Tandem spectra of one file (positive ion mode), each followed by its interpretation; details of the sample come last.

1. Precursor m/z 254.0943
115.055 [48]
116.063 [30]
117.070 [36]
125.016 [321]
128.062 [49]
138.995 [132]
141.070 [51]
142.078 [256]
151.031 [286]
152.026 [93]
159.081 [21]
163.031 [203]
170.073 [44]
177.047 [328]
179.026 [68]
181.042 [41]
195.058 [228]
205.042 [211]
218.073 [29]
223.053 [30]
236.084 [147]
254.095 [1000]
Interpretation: Ion C13H17ClNO2+, likely [M+H]+ of C13H16ClNO2; structure open. Likely class: Benzene and substituted derivatives. Observed at 1.1 min.
Possible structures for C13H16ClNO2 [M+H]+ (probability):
Cyclohexanone, 2-(2-chlorophenyl)-6-hydroxy-2-(methylamino), CNC1(c2ccccc2Cl)CCCC(O)C1=O, p=35%
4-Hydroxyketamine, CNC1(c2ccccc2Cl)CC(O)CCC1=O, p=12%
CNC1(c2ccccc2Cl)CCC(O)CC1=O, p=11%
other, p=42%
Peaks:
115.055 = C9H7+
117.070 = C9H9+
125.016 = C7H6Cl+
128.062 = C10H8+•
138.995 = C7H4ClO+
141.070 = C11H9+
142.078 = C11H10+•
151.031 = C9H8Cl+
152.026 = C8H7ClN+
159.081 = C11H11O+
163.031 = C10H8Cl+
170.073 = C12H10O+•
177.047 = C11H10Cl+
179.026 = C10H8ClO+
181.042 = C10H10ClO+
195.058 = C11H12ClO+
205.042 = C12H10ClO+
218.073 = C13H13ClN+
223.053 = C12H12ClO2+
254.095 = C13H17ClNO2+ (precursor)

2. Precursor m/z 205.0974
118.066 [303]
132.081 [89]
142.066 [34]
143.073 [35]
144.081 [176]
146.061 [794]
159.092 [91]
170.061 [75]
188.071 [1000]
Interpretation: C11H12N2O2, seen as [M+H]+. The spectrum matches Tryptophan, NC(Cc1c[nH]c2ccccc12)C(=O)O (MSI level 2). Alternative with the same formula: O=C(O)CNCc1c[nH]c2ccccc12. Compound class: Indoles and derivatives. Observed at 0.8 min.
Peaks:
118.066 = C8H8N+
132.081 = C9H10N+
142.066 = C10H8N+
144.081 = C10H10N+
146.061 = C9H8NO+
159.092 = C10H11N2+
170.061 = C11H8NO+
188.071 = C11H10NO2+

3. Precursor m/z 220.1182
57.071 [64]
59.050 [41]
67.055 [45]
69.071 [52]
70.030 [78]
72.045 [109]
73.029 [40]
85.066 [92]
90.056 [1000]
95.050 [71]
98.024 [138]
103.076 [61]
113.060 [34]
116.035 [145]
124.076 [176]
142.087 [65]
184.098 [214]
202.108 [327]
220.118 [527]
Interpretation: Putatively pantothenic acid (C9H17NO5, [M+H]+): CC(C)(CO)C(O)C(=O)NCCC(=O)O Isomers are not excluded. Compound class: Organic oxygen compounds > Organooxygen compounds. Observed at 0.6 min.
Peaks:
57.071 = C4H9+
59.050 = C3H7O+
67.055 = C5H7+
69.071 = C5H9+
70.030 = C3H4NO+
72.045 = C3H6NO+
73.029 = C3H5O2+
85.066 = C5H9O+
90.056 = C3H8NO2+
95.050 = C6H7O+
98.024 = C4H4NO2+
103.076 = C5H11O2+ (*C(O)C(C)(C)CO)
113.060 = C6H9O2+
116.035 = C4H6NO3+ (*C(=O)NCCC(=O)O)
124.076 = C7H10NO+
142.087 = C7H12NO2+
184.098 = C9H14NO3+
202.108 = C9H16NO4+
220.118 = C9H18NO5+ (precursor)

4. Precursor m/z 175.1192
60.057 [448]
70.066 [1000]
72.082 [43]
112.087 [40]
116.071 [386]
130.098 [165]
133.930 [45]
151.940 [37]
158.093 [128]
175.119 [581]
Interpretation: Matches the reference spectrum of Arginine. Formula C6H14N4O2, ion [M+H]+, structure N=C(N)NCCCC(N)C(=O)O. Regioisomers cannot be ruled out by MS2. (Organic acids and derivatives / Carboxylic acids and derivatives). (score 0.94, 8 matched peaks). Observed at 0.5 min.
Peaks:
70.066 = C4H8N+
72.082 = C4H10N+
112.087 = C5H10N3+
116.071 = C5H10NO2+ (*CCCC(N)C(=O)O)
130.098 = C5H12N3O+
158.093 = C6H12N3O2+
175.119 = C6H15N4O2+ (precursor)

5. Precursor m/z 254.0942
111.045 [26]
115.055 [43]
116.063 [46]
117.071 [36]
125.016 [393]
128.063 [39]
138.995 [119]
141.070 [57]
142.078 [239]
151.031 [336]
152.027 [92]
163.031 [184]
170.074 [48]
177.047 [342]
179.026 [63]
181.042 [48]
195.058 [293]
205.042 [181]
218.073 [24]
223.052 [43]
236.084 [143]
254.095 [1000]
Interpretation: Ion C13H17ClNO2+, likely [M+H]+ of C13H16ClNO2; structure open. Likely class: Benzene and substituted derivatives. Observed at 0.8 min.
Possible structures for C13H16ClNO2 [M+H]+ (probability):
Cyclohexanone, 2-(2-chlorophenyl)-6-hydroxy-2-(methylamino), CNC1(c2ccccc2Cl)CCCC(O)C1=O, p=35%
4-Hydroxyketamine, CNC1(c2ccccc2Cl)CC(O)CCC1=O, p=12%
CNC1(c2ccccc2Cl)CCC(O)CC1=O, p=11%
other, p=42%
Peaks:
111.045 = C6H7O2+
115.055 = C9H7+
116.063 = C9H8+•
117.071 = C9H9+
125.016 = C7H6Cl+
138.995 = C7H4ClO+
141.070 = C11H9+
142.078 = C11H10+•
151.031 = C9H8Cl+
152.027 = C8H7ClN+
163.031 = C10H8Cl+
170.074 = C9H13ClN+
177.047 = C11H10Cl+
179.026 = C10H8ClO+
181.042 = C10H10ClO+
195.058 = C11H12ClO+
205.042 = C12H10ClO+
223.052 = C12H12ClO2+
236.084 = C13H15ClNO+
254.095 = C13H17ClNO2+ (precursor)

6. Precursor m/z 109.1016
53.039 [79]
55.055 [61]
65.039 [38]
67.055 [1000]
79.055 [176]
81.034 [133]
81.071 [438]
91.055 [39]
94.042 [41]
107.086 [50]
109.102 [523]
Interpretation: Composition C8H13+; not identified further. Observed at 0.5 min.
Peaks:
53.039 = C4H5+
55.055 = C4H7+
67.055 = C5H7+
79.055 = C6H7+
81.071 = C6H9+
109.102 = C8H13+ (precursor)

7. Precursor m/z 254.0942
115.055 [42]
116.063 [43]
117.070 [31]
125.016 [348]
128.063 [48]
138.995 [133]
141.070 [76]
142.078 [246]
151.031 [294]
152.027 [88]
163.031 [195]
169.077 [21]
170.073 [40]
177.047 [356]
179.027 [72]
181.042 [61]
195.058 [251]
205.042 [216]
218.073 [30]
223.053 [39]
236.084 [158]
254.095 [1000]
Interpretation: Ion C13H17ClNO2+, likely [M+H]+ of C13H16ClNO2; structure open. Likely class: Benzene and substituted derivatives. Observed at 0.9 min.
Possible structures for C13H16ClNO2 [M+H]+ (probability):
Cyclohexanone, 2-(2-chlorophenyl)-6-hydroxy-2-(methylamino), CNC1(c2ccccc2Cl)CCCC(O)C1=O, p=35%
4-Hydroxyketamine, CNC1(c2ccccc2Cl)CC(O)CCC1=O, p=12%
CNC1(c2ccccc2Cl)CCC(O)CC1=O, p=11%
other, p=42%
Peaks:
115.055 = C9H7+
116.063 = C9H8+•
117.070 = C9H9+
125.016 = C7H6Cl+
128.063 = C10H8+•
138.995 = C7H4ClO+
141.070 = C11H9+
142.078 = C11H10+•
151.031 = C9H8Cl+
152.027 = C8H7ClN+
163.031 = C10H8Cl+
170.073 = C9H13ClN+
177.047 = C11H10Cl+
179.027 = C10H8ClO+
181.042 = C10H10ClO+
195.058 = C11H12ClO+
205.042 = C12H10ClO+
223.053 = C12H12ClO2+
236.084 = C13H15ClNO+
254.095 = C13H17ClNO2+ (precursor)

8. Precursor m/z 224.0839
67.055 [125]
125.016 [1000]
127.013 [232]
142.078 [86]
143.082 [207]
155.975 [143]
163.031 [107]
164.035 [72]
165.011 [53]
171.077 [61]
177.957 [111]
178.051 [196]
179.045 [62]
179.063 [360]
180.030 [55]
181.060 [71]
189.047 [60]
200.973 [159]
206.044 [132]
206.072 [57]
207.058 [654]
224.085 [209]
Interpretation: Composition C12H15ClNO+; not identified further. Likely class: Benzene and substituted derivatives. Observed at 0.9 min.
Peaks:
67.055 = C5H7+
125.016 = C7H6Cl+
163.031 = C10H8Cl+
165.011 = C9H6ClO+
179.063 = C11H12Cl+
189.047 = C12H10Cl+
207.058 = C12H12ClO+
224.085 = C12H15ClNO+ (precursor)

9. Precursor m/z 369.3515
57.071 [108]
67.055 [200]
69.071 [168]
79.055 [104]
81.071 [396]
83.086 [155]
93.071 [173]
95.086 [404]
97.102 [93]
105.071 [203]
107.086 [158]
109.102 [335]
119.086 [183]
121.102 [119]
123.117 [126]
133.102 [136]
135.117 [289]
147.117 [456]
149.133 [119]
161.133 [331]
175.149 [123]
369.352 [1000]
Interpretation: Composition C27H45+; not identified further. Likely class: Steroids and steroid derivatives. Observed at 1.0 min.
Peaks:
57.071 = C4H9+
67.055 = C5H7+
69.071 = C5H9+
79.055 = C6H7+
81.071 = C6H9+
83.086 = C6H11+
93.071 = C7H9+
95.086 = C7H11+
97.102 = C7H13+
105.071 = C8H9+
107.086 = C8H11+
109.102 = C8H13+
119.086 = C9H11+
121.102 = C9H13+
123.117 = C9H15+
133.102 = C10H13+
135.117 = C10H15+
147.117 = C11H15+
149.133 = C11H17+
161.133 = C12H17+
175.149 = C13H19+
369.352 = C27H45+ (precursor)

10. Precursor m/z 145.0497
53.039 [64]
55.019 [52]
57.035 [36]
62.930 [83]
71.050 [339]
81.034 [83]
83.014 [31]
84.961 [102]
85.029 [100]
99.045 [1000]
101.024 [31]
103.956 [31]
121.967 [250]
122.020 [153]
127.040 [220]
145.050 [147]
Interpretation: Composition C6H9O4+; not identified further. Observed at 0.6 min.
Peaks:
53.039 = C4H5+
55.019 = C3H3O+
71.050 = C4H7O+
81.034 = C5H5O+
85.029 = C4H5O2+
99.045 = C5H7O2+
127.040 = C6H7O3+
145.050 = C6H9O4+ (precursor)

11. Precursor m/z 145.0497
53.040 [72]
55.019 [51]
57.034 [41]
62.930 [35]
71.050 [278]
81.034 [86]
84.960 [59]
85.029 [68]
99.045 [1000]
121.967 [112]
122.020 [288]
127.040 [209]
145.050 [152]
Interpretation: Composition C6H9O4+; not identified further. Observed at 0.9 min.
Peaks:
53.040 = C4H5+
55.019 = C3H3O+
57.034 = C3H5O+
71.050 = C4H7O+
81.034 = C5H5O+
85.029 = C4H5O2+
99.045 = C5H7O2+
127.040 = C6H7O3+
145.050 = C6H9O4+ (precursor)

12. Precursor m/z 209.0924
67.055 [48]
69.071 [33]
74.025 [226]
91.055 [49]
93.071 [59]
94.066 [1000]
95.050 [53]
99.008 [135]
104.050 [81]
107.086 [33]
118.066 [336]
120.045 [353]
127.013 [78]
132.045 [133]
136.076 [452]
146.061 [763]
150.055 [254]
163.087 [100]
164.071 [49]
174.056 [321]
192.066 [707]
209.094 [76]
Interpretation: [M+H]+ of Kynurenine (C10H12N2O3); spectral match. Nc1ccccc1C(=O)CC(N)C(=O)O. (Organic oxygen compounds > Organooxygen compounds). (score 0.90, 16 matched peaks). Observed at 0.6 min.
Peaks:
74.025 = C2H4NO2+
91.055 = C7H7+
94.066 = C6H8N+ (*c1ccccc1N)
99.008 = C4H3O3+
104.050 = C7H6N+
118.066 = C8H8N+
120.045 = C7H6NO+ (*C(=O)c1ccccc1N)
132.045 = C8H6NO+
136.076 = C8H10NO+ (*CC(=O)c1ccccc1N)
146.061 = C9H8NO+
150.055 = C8H8NO2+
163.087 = C9H11N2O+
164.071 = C9H10NO2+
174.056 = C10H8NO2+
192.066 = C10H10NO3+
209.094 = C10H13N2O3+ (precursor)

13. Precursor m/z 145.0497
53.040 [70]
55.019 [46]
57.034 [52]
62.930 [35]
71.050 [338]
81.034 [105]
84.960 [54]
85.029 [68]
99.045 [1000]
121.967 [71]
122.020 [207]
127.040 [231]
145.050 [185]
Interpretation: Composition C6H9O4+; not identified further. Observed at 1.1 min.
Peaks:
53.040 = C4H5+
55.019 = C3H3O+
57.034 = C3H5O+
71.050 = C4H7O+
81.034 = C5H5O+
85.029 = C4H5O2+
99.045 = C5H7O2+
127.040 = C6H7O3+
145.050 = C6H9O4+ (precursor)

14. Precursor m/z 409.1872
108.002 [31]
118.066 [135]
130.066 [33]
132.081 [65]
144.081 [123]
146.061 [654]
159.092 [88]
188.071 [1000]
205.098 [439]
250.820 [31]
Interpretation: Composition C22H25N4O4+; not identified further. Likely class: Indoles and derivatives. Observed at 1.0 min.
Possible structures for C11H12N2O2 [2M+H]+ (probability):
Tryptophan, NC(Cc1c[nH]c2ccccc12)C(=O)O, p=30%
other, p=70%
Peaks:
118.066 = C8H8N+
132.081 = C9H10N+
144.081 = C10H10N+
146.061 = C9H8NO+
159.092 = C10H11N2+
188.071 = C11H10NO2+
205.098 = C11H13N2O2+

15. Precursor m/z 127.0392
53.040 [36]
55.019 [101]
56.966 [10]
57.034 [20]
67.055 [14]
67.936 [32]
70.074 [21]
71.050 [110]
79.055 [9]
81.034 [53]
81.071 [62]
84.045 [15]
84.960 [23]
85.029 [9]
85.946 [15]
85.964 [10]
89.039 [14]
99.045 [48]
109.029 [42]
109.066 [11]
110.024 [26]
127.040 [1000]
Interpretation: Composition C6H7O3+; not identified further. Observed at 0.9 min.
Peaks:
53.040 = C4H5+
55.019 = C3H3O+
57.034 = C3H5O+
71.050 = C4H7O+
81.034 = C5H5O+
85.029 = C4H5O2+
99.045 = C5H7O2+
109.029 = C6H5O2+
127.040 = C6H7O3+ (precursor)

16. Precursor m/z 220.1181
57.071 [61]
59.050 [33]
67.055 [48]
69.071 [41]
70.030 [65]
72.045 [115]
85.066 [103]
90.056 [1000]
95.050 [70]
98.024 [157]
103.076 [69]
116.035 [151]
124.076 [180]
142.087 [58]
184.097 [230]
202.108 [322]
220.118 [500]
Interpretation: C9H17NO5, seen as [M+H]+. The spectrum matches pantothenic acid, CC(C)(CO)C(O)C(=O)NCCC(=O)O (MSI level 2). No standard was run, so an isomer is possible. (Organic oxygen compounds / Organooxygen compounds). Observed at 0.8 min.
Peaks:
57.071 = C4H9+
59.050 = C3H7O+
67.055 = C5H7+
69.071 = C5H9+
70.030 = C3H4NO+
72.045 = C3H6NO+
85.066 = C5H9O+
90.056 = C3H8NO2+
95.050 = C6H7O+
98.024 = C4H4NO2+
103.076 = C5H11O2+ (*C(O)C(C)(C)CO)
116.035 = C4H6NO3+ (*C(=O)NCCC(=O)O)
124.076 = C7H10NO+
142.087 = C7H12NO2+
184.097 = C9H14NO3+
202.108 = C9H16NO4+
220.118 = C9H18NO5+ (precursor)

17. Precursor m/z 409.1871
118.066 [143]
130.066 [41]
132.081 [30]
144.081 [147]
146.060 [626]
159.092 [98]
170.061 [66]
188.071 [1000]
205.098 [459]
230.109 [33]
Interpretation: Composition C22H25N4O4+; not identified further. Likely class: Indoles and derivatives. Observed at 0.9 min.
Possible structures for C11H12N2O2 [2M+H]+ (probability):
Tryptophan, NC(Cc1c[nH]c2ccccc12)C(=O)O, p=30%
other, p=70%
Peaks:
118.066 = C8H8N+
130.066 = C9H8N+
144.081 = C10H10N+
146.060 = C9H8NO+
159.092 = C10H11N2+
170.061 = C11H8NO+
188.071 = C11H10NO2+
205.098 = C11H13N2O2+

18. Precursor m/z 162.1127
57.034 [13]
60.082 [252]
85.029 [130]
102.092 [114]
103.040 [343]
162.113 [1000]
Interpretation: Composition C7H16NO3+; not identified further. Observed at 0.4 min.
Peaks:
60.082 = C3H10N+
85.029 = C4H5O2+
102.092 = C5H12NO+
103.040 = C4H7O3+
162.113 = C7H16NO3+ (precursor)

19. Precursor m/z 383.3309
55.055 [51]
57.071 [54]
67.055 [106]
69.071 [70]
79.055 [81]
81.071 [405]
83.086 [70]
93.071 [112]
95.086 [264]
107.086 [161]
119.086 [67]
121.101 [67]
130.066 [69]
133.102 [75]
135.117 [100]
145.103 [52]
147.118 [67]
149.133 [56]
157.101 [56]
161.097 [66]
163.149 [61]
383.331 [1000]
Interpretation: Level 3: C27H42O | [M+H]+ | CC(C)CCCC(C)C1CCC2C3=CC=C4CC(=O)CCC4(C)C3CCC21C or isomer. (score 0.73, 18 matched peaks). Observed at 1.1 min.
Peaks:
79.055 = C6H7+
81.071 = C6H9+
83.086 = C6H11+
93.071 = C7H9+
95.086 = C7H11+
107.086 = C8H11+
121.101 = C9H13+
135.117 = C10H15+
145.103 = C11H13+
147.118 = C11H15+
149.133 = C11H17+
161.097 = C11H13O+
163.149 = C12H19+
383.331 = C27H43O+ (precursor)

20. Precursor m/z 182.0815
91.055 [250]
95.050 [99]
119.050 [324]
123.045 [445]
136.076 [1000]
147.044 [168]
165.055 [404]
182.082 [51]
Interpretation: Composition C9H12NO3+; not identified further. Likely class: Carboxylic acids and derivatives. Observed at 0.4 min.
Peaks:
91.055 = C7H7+
95.050 = C6H7O+
119.050 = C8H7O+
123.045 = C7H7O2+
136.076 = C8H10NO+
147.044 = C9H7O2+
165.055 = C9H9O3+
182.082 = C9H12NO3+ (precursor)

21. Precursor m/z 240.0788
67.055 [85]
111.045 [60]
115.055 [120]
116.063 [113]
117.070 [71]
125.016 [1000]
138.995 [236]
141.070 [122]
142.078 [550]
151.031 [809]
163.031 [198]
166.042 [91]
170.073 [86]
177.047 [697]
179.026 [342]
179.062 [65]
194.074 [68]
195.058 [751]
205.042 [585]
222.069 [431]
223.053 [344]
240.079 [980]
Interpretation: Composition C12H15ClNO2+; not identified further. Likely class: Benzene and substituted derivatives. Observed at 0.6 min.
Peaks:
67.055 = C5H7+
111.045 = C6H7O2+
115.055 = C9H7+
116.063 = C9H8+•
117.070 = C9H9+
125.016 = C7H6Cl+
138.995 = C7H4ClO+
141.070 = C11H9+
142.078 = C11H10+•
151.031 = C9H8Cl+
163.031 = C10H8Cl+
166.042 = C9H9ClN+
177.047 = C11H10Cl+
179.026 = C10H8ClO+
194.074 = C11H13ClN+
195.058 = C11H12ClO+
205.042 = C12H10ClO+
222.069 = C12H13ClNO+
223.053 = C12H12ClO2+
240.079 = C12H15ClNO2+ (precursor)

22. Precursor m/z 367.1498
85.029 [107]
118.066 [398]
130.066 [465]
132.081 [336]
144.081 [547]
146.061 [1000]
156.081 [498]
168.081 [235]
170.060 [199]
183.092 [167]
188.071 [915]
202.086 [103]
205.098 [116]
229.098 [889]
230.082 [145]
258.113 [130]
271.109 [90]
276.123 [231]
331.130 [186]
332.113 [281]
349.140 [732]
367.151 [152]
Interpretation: Level 3: C17H22N2O7 | [M+H]+ | 1-beta-D-Glucopyranosyl-L-tryptophan or isomer | OC1C(CO)OC(n2cc(CC(N)C(=O)O)c3ccccc32)C(O)C1O. Compound class: Nucleosides, nucleotides, and analogues > Nucleoside and nucleotide analogues. Observed at 1.0 min.
Peaks:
85.029 = C4H5O2+
118.066 = C8H8N+
130.066 = C9H8N+
132.081 = C9H10N+
144.081 = C10H10N+
146.061 = C9H8NO+
156.081 = C11H10N+
168.081 = C12H10N+
170.060 = C11H8NO+
183.092 = C12H11N2+
188.071 = C11H10NO2+
229.098 = C13H13N2O2+
230.082 = C13H12NO3+
258.113 = C15H16NO3+
367.151 = C17H23N2O7+ (precursor)

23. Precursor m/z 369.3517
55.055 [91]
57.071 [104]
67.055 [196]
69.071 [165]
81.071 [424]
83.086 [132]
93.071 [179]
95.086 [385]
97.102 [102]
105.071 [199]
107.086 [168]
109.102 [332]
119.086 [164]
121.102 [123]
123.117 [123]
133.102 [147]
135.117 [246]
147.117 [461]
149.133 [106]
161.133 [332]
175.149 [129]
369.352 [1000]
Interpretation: Composition C27H45+; not identified further. Likely class: Steroids and steroid derivatives. Observed at 0.6 min.
Peaks:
55.055 = C4H7+
57.071 = C4H9+
67.055 = C5H7+
69.071 = C5H9+
81.071 = C6H9+
83.086 = C6H11+
93.071 = C7H9+
95.086 = C7H11+
97.102 = C7H13+
105.071 = C8H9+
107.086 = C8H11+
109.102 = C8H13+
119.086 = C9H11+
121.102 = C9H13+
123.117 = C9H15+
133.102 = C10H13+
135.117 = C10H15+
147.117 = C11H15+
149.133 = C11H17+
161.133 = C12H17+
175.149 = C13H19+
369.352 = C27H45+ (precursor)

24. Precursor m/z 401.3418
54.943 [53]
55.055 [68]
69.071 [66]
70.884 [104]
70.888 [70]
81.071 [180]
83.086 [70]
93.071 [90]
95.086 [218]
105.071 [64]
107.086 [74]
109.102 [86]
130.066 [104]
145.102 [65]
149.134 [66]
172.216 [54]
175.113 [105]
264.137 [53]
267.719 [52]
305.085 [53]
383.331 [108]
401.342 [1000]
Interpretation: Composition C27H45O2+; not identified further. Likely class: Steroids and steroid derivatives. Observed at 1.0 min.
Possible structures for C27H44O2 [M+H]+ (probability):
alfacalcidol, C=C1C(=CC=C2CCCC3(C)C2CCC3C(C)CCCC(C)C)CC(O)CC1O, p=22%
25-epoxycholesterol, CC(CCC1OC1(C)C)C1CCC2C3CC=C4CC(O)CCC4(C)C3CCC12C, p=8%
CC(CCC1OC1(C)C)C1CCC2C3=C(CCC21C)C1(C)CCC(O)CC1CC3, p=8%
7-Oxocholesterol, CC(C)CCCC(C)C1CCC2C3C(=O)C=C4CC(O)CCC4(C)C3CCC12C, p=6%
CC(C)CCCC(C)C1CCC2C3CCC4=CCC(=O)C(O)C4(C)C3CCC12C, p=4%
other, p=52%
Peaks:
55.055 = C4H7+
69.071 = C5H9+
81.071 = C6H9+
83.086 = C6H11+
93.071 = C7H9+
95.086 = C7H11+
105.071 = C8H9+
107.086 = C8H11+
109.102 = C8H13+
145.102 = C11H13+
149.134 = C11H17+
175.113 = C12H15O+
401.342 = C27H45O2+ (precursor)

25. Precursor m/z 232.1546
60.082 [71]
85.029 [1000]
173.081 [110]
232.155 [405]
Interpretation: [M]+ of CAR 4:0, C11H22NO4; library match, given at the level the spectrum supports. The spectrum gives chain length, not branching or attachment site. (acylcarnitine). Observed at 0.9 min.
Peaks:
60.082 = C3H10N+
85.029 = C4H5O2+
173.081 = C8H13O4+
232.155 = C11H22NO4+ (precursor)

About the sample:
Sample origin: Mus musculus
Mass spectrometer: Q Exactive Plus
Sample metadata: latitude and longitude as deposited: 35.19 N, 97.44 W; material: plasma; treatment: influenza A virus infection; method: C8 reverse phase, positive polarity, ddMS2, Q Exactive Plus; health: influenza; extract: methanol-water then dichloromethane-methanol
Title: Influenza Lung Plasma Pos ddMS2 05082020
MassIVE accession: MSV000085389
